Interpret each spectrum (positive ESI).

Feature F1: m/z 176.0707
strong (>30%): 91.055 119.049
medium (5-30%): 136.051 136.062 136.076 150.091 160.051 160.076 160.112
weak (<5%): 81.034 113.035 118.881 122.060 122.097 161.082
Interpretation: Composition C10H10NO2+; not identified further. (p = 1.00). Retention time: 431 s.
Annotated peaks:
- 81.034 = C5H5O+ (C5H5NO lost)
- 91.055 = C7H7+ (C3H3NO2 lost)
- 119.049 = C8H7O+ (C2H3NO lost)

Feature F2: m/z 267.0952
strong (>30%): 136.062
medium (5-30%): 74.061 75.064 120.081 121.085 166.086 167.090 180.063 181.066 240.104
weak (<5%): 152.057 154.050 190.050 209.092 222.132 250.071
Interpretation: Likely formula C10H16N2O5 ([M+Na]+, ion C10H16N2NaO5+). Class: Carboxylic acids and derivatives. This ion alone may not settle the call. (p = 0.91). Retention time: 397 s.
Annotated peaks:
- 74.061 = C3H8NO+
- 120.081 = C8H10N+
- 166.086 = C9H12NO2+
- 180.063 = C7H11NNaO3+ (C3H5NO2 lost)
- 190.050 = C10H8NO3+ (H8NNaO2 lost)
- 209.092 = C10H13N2O3+ (H3NaO2 lost)

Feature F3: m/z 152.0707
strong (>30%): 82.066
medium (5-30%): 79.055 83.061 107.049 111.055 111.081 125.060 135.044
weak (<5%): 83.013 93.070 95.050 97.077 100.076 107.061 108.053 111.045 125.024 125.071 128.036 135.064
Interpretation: Composition C8H10NO2+; not identified further. (p = 0.91). Retention time: 424 s.
Annotated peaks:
- 79.055 = C6H7+ (C2H3NO2 lost)
- 82.066 = C5H8N+ (C3H2O2 lost)
- 107.049 = C7H7O+ (CH3NO lost)
- 125.060 = C7H9O2+ (HCN lost)
- 135.044 = C8H7O2+ (NH3 lost)

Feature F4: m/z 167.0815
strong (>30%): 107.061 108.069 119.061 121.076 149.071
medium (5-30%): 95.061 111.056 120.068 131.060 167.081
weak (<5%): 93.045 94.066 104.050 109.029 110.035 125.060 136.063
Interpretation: Likely formula C8H10N2O2 ([M+H]+, ion C8H11N2O2+). (p = 0.71). Retention time: 414 s.
Annotated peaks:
- 95.061 = C5H7N2+ (C3H4O2 lost)
- 107.061 = C6H7N2+ (C2H4O2 lost)
- 108.069 = C6H8N2+•
- 111.056 = C5H7N2O+ (C3H4O lost)
- 119.061 = C7H7N2+ (CH4O2 lost)
- 121.076 = C7H9N2+ (CH2O2 lost)
- 131.060 = C8H7N2+ (2 H2O lost)
- 149.071 = C8H9N2O+ (H2O lost)
- 167.081 = C8H11N2O2+ (precursor)
Chance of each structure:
- 5,7,8,9-tetrahydrooxepino[3,4-b]pyrazin-8-ol, OC1COCc2nccnc2C1 as [M+H]+ (0.30)
- [(7S)-7,8-dihydro-5H-pyrano[3,4-b]pyrazin-7-yl]methanol, OCC1Cc2nccnc2CO1 as [M+H]+ (0.16)
- 3-[3-(hydroxymethyl)pyrazin-2-yl]propane-1,2-diol, OCc1nccnc1CC(O)CO as [M+H-H2O]+ (0.03)
- other (0.51)

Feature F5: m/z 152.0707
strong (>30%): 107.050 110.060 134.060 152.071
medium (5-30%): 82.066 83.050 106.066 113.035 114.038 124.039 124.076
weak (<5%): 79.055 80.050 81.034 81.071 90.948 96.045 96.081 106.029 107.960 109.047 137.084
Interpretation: Composition C8H10NO2+; not identified further. (p = 1.00). Retention time: 412 s.
Annotated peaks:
- 79.055 = C6H7+ (C2H3NO2 lost)
- 81.034 = C5H5O+ (C3H5NO lost)
- 82.066 = C5H8N+ (C3H2O2 lost)
- 83.050 = C5H7O+ (C3H3NO lost)
- 96.045 = C5H6NO+ (C3H4O lost)
- 96.081 = C6H10N+ (C2O2 lost)
- 106.066 = C7H8N+ (CH2O2 lost)
- 107.050 = C7H7O+ (CH3NO lost)
- 110.060 = C6H8NO+ (C2H2O lost)
- 124.039 = C6H6NO2+ (C2H4 lost)
- 124.076 = C7H10NO+ (CO lost)
- 134.060 = C8H8NO+ (H2O lost)
- 152.071 = C8H10NO2+ (precursor)

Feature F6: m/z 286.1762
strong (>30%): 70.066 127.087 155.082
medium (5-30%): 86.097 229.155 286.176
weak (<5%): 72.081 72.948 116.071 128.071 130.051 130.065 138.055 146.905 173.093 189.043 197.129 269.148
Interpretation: Likely formula C13H23N3O4 ([M+H]+, ion C13H24N3O4+). (p = 0.98). Retention time: 413 s.
Annotated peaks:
- 70.066 = C4H8N+
- 86.097 = C5H12N+
- 127.087 = C6H11N2O+
- 155.082 = C7H11N2O2+
- 229.155 = C11H21N2O3+ (C2H3NO lost)
- 286.176 = C13H24N3O4+ (precursor)
Chance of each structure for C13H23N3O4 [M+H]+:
- Gly-Pro-Ile, CCC(C)C(NC(=O)C1CCCN1C(=O)CN)C(=O)O (0.16)
- Gly-Pro-Leu, CC(C)CC(NC(=O)C1CCCN1C(=O)CN)C(=O)O (0.10)
- other (0.74)

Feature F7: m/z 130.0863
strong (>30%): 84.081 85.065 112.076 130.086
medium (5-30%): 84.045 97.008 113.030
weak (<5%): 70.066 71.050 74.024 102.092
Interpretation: Likely formula C6H11NO2 ([M+H]+, ion C6H12NO2+). (p = 0.86). Retention time: 404 s.
Annotated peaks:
- 70.066 = C4H8N+ (C2H4O2 lost)
- 84.045 = C4H6NO+ (C2H6O lost)
- 84.081 = C5H10N+ (CH2O2 lost)
- 85.065 = C5H9O+ (CH3NO lost)
- 112.076 = C6H10NO+ (H2O lost)
- 130.086 = C6H12NO2+ (precursor)

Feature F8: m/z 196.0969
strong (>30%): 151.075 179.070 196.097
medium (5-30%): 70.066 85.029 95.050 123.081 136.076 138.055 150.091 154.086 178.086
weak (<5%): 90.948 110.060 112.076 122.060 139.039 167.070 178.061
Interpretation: Likely formula C10H13NO3 ([M+H]+, ion C10H14NO3+). (p = 0.86). Retention time: 426 s.
Annotated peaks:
- 70.066 = C4H8N+
- 85.029 = C4H5O2+
- 95.050 = C6H7O+
- 123.081 = C8H11O+ (C2H3NO2 lost)
- 136.076 = C8H10NO+ (C2H4O2 lost)
- 138.055 = C7H8NO2+ (C3H6O lost)
- 139.039 = C7H7O3+ (C3H7N lost)
- 150.091 = C9H12NO+ (CH2O2 lost)
- 151.075 = C9H11O2+ (CH3NO lost)
- 154.086 = C8H12NO2+ (C2H2O lost)
- 178.086 = C10H12NO2+ (H2O lost)
- 179.070 = C10H11O3+ (NH3 lost)
- 196.097 = C10H14NO3+ (precursor)
Chance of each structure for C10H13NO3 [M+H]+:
- Cc1cc(O)c(C2CCCN2)c(=O)o1 (in silico) (0.19)
- other (0.81)

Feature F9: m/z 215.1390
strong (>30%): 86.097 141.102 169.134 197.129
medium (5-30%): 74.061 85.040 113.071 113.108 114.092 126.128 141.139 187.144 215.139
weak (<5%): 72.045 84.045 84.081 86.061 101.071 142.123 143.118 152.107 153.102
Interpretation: Likely formula C10H18N2O3 ([M+H]+, ion C10H19N2O3+). (p = 0.97). Retention time: 410 s.
Annotated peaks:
- 74.061 = C3H8NO+
- 85.040 = C3H5N2O+
- 86.097 = C5H12N+
- 113.071 = C5H9N2O+
- 113.108 = C6H13N2+
- 114.092 = C6H12NO+
- 126.128 = C8H16N+ (C2H3NO3 lost)
- 141.102 = C7H13N2O+ (C3H6O2 lost)
- 141.139 = C8H17N2+ (C2H2O3 lost)
- 153.102 = C8H13N2O+ (C2H6O2 lost)
- 169.134 = C9H17N2O+ (CH2O2 lost)
- 187.144 = C9H19N2O2+ (CO lost)
- 197.129 = C10H17N2O2+ (H2O lost)
- 215.139 = C10H19N2O3+ (precursor)
Chance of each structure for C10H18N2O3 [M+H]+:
- CC(C)CC1NC(=O)C(C(C)O)NC1=O (0.23)
- 3-butan-2-yl-6-(1-hydroxyethyl)piperazine-2,5-dione, CCC(C)C1NC(=O)C(C(C)O)NC1=O (in silico) (0.10)
- CC(C)CC1NC(C(C)C(=O)O)NC1=O (0.03)
- other (0.64)

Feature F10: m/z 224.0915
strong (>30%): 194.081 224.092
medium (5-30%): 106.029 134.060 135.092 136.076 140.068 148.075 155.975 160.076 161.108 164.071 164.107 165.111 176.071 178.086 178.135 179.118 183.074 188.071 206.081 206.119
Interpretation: Composition C11H14NO4+; not identified further. (p = 0.97). Retention time: 427 s.
Annotated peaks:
- 106.029 = C6H4NO+
- 134.060 = C8H8NO+ (C3H6O3 lost)
- 136.076 = C8H10NO+ (C3H4O3 lost)
- 148.075 = C9H10NO+ (C2H4O3 lost)
- 160.076 = C10H10NO+ (CH2O2 + H2O lost)
- 164.071 = C9H10NO2+ (C2H4O2 lost)
- 176.071 = C10H10NO2+ (CH4O2 lost)
- 178.086 = C10H12NO2+ (CH2O2 lost)
- 188.071 = C11H10NO2+ (2 H2O lost)
- 194.081 = C10H12NO3+ (CH2O lost)
- 206.081 = C11H12NO3+ (H2O lost)
- 224.092 = C11H14NO4+ (precursor)

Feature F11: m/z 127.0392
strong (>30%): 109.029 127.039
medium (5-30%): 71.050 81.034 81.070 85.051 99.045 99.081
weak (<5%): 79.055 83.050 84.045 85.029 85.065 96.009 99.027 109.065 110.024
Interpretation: Composition C6H7O3+; not identified further. (p = 1.00). Retention time: 427 s.
Annotated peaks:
- 71.050 = C4H7O+ (C2O2 lost)
- 81.034 = C5H5O+ (CH2O2 lost)
- 85.029 = C4H5O2+ (C2H2O lost)
- 99.045 = C5H7O2+ (CO lost)
- 109.029 = C6H5O2+ (H2O lost)
- 127.039 = C6H7O3+ (precursor)

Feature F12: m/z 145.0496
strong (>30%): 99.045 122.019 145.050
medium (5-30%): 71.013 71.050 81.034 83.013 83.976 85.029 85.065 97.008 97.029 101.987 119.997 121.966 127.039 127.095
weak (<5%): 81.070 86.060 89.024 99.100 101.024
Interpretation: Composition C6H9O4+; not identified further. (p = 1.00). Retention time: 398 s.
Annotated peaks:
- 71.013 = C3H3O2+ (C3H6O2 lost)
- 71.050 = C4H7O+ (C2H2O3 lost)
- 81.034 = C5H5O+ (CH2O2 + H2O lost)
- 83.013 = C4H3O2+ (C2H6O2 lost)
- 85.029 = C4H5O2+ (C2H4O2 lost)
- 97.029 = C5H5O2+ (CH4O2 lost)
- 99.045 = C5H7O2+ (CH2O2 lost)
- 101.024 = C4H5O3+ (C2H4O lost)
- 127.039 = C6H7O3+ (H2O lost)
- 145.050 = C6H9O4+ (precursor)

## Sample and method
Organism listed for the study: Streptomyces
Mass spectrometer: Q Exactive
Genotype: wild type
Medium: MYM
Extract: methanol
Data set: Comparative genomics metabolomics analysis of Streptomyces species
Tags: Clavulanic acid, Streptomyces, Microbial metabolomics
